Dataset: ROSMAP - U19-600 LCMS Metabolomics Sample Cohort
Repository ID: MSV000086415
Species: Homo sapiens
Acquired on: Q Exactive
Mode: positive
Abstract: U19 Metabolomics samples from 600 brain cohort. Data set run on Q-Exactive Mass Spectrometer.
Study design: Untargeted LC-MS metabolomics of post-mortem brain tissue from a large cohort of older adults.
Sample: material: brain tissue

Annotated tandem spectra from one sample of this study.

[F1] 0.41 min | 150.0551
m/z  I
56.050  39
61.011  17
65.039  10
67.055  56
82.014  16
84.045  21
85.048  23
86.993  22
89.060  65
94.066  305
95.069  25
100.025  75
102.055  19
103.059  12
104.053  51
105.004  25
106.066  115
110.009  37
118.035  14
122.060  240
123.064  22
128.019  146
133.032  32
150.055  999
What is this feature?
Composition C8H8NO2+; not identified further. Confidence 1.00.
Possible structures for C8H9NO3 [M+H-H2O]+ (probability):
- Pyridoxal, Cc1ncc(CO)c(C=O)c1O: 0.21
- other: 0.79
Peaks:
- 67.055 C5H7+
- 84.045 C4H6NO+
- 94.066 C6H8N+
- 106.066 C7H8N+
- 122.060 C7H8NO+
- 150.055 precursor

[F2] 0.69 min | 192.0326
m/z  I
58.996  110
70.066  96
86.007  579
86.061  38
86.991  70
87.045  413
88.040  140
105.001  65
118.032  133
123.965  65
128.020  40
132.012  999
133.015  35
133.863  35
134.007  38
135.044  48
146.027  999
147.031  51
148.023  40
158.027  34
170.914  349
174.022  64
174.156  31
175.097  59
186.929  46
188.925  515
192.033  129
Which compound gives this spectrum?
Ion C6H10NO4S+, likely [M+H]+ of C6H9NO4S; structure open. Confidence 0.93.
Possible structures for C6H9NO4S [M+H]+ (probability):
- 2-(carboxymethyl)-1,3-thiazolidine-4-carboxylic acid, O=C(O)CC1NC(C(=O)O)CS1: 0.30
- 2-methoxycarbonyl-1,3-thiazolidine-4-carboxylic acid, COC(=O)C1NC(C(=O)O)CS1: 0.26
- other: 0.44
Peaks:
- 58.996 C2H3S+
- 70.066 C4H8N+
- 86.007 C3H4NS+
- 86.991 C3H3OS+
- 87.045 C4H7O2+
- 88.040 C3H6NO2+
- 105.001 C3H5O2S+
- 118.032 C4H8NOS+
- 132.012 C4H6NO2S+
- 146.027 C5H8NO2S+
- 174.022 C6H8NO3S+
- 192.033 precursor

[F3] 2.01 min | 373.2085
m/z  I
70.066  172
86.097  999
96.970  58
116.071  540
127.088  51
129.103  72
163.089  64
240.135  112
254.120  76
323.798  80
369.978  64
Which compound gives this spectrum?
Ion C16H29N4O6+, likely [M+H]+ of C16H28N4O6; structure open. Confidence 0.97.
Peaks:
- 70.066 C4H8N+
- 86.097 C5H12N+
- 116.071 C5H10NO2+
- 129.103 C6H13N2O+
- 240.135 C11H18N3O3+

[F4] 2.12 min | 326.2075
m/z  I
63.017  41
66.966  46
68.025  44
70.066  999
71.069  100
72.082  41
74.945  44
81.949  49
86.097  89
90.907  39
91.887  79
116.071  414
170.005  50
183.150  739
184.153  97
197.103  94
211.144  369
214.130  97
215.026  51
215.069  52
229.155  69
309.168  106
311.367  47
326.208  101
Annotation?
Ion C16H28N3O4+, likely [M+H]+ of C16H27N3O4; structure open. Confidence 0.96.
Possible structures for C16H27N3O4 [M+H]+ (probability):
- Pro-Leu-Pro, CC(C)CC(NC(=O)C1CCCN1)C(=O)N1CCCC1C(=O)O: 0.21
- Pro-Ile-Pro, CCC(C)C(NC(=O)C1CCCN1)C(=O)N1CCCC1C(=O)O: 0.18
- other: 0.61
Peaks:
- 70.066 C4H8N+
- 72.082 C4H10N+
- 86.097 C5H12N+
- 116.071 C5H10NO2+
- 183.150 C10H19N2O+
- 211.144 C11H19N2O2+
- 229.155 C11H21N2O3+
- 326.208 precursor

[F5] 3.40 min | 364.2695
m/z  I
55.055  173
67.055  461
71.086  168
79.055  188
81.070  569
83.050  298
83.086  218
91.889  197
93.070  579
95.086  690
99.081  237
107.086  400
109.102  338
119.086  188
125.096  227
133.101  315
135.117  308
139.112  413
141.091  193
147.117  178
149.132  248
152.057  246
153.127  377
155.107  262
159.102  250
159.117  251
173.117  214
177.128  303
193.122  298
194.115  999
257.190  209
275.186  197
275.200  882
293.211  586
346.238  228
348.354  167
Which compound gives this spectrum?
Composition C18H38NO6+; not identified further. Confidence 1.00.
Peaks:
- 55.055 C4H7+
- 67.055 C5H7+
- 71.086 C5H11+
- 79.055 C6H7+
- 81.070 C6H9+
- 83.050 C5H7O+
- 83.086 C6H11+
- 93.070 C7H9+
- 95.086 C7H11+
- 99.081 C6H11O+
- 107.086 C8H11+
- 109.102 C8H13+
- 119.086 C9H11+
- 125.096 C8H13O+
- 133.101 C10H13+
- 135.117 C10H15+
- 139.112 C9H15O+
- 141.091 C8H13O2+
- 147.117 C11H15+
- 149.132 C11H17+
- 152.057 C4H10NO5+
- 153.127 C10H17O+
- 155.107 C9H15O2+
- 159.102 C8H15O3+
- 159.117 C12H15+
- 173.117 C9H17O3+
- 177.128 C12H17O+
- 193.122 C12H17O2+
- 275.186 C14H27O5+
- 293.211 C18H29O3+

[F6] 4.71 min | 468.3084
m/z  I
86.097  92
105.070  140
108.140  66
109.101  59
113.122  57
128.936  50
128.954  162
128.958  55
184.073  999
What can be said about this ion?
Composition C22H47NO7P+; not identified further. Confidence 0.99.
Peaks:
- 86.097 C5H12N+
- 105.070 C8H9+
- 109.101 C8H13+
- 184.073 C5H15NO4P+

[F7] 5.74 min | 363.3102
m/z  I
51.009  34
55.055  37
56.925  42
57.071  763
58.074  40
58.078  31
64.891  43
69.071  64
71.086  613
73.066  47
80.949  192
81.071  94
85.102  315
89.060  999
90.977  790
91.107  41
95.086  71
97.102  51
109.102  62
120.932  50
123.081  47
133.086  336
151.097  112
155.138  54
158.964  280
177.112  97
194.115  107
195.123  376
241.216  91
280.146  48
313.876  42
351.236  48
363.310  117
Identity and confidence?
Composition C20H43O5+; not identified further. Class: Organooxygen compounds. Confidence 1.00.
Peaks:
- 57.071 C4H9+
- 69.071 C5H9+
- 71.086 C5H11+
- 73.066 C4H9O+
- 81.071 C6H9+
- 85.102 C6H13+
- 95.086 C7H11+
- 97.102 C7H13+
- 109.102 C8H13+
- 123.081 C8H11O+
- 151.097 C6H15O4+
- 195.123 C8H19O5+
- 363.310 precursor

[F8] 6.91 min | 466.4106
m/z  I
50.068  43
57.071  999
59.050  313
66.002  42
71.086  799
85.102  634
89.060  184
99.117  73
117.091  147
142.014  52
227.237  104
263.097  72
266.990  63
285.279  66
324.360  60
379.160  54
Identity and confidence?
Ion C25H56NO6+, likely [M+NH4]+ of C25H52O6; structure open. Confidence 0.96.
Possible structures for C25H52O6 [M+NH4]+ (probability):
- CCCCCCCCCCOC(C)COC(C)COC(C)COC(C)COC(C)CO: 0.17
- CCCCCCCCCCOCC(C)OCC(C)OCC(C)OCC(C)OCC(C)O (in silico): 0.16
- other: 0.67
Peaks:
- 57.071 C4H9+
- 59.050 C3H7O+
- 71.086 C5H11+
- 85.102 C6H13+
- 99.117 C7H15+
- 117.091 C6H13O2+
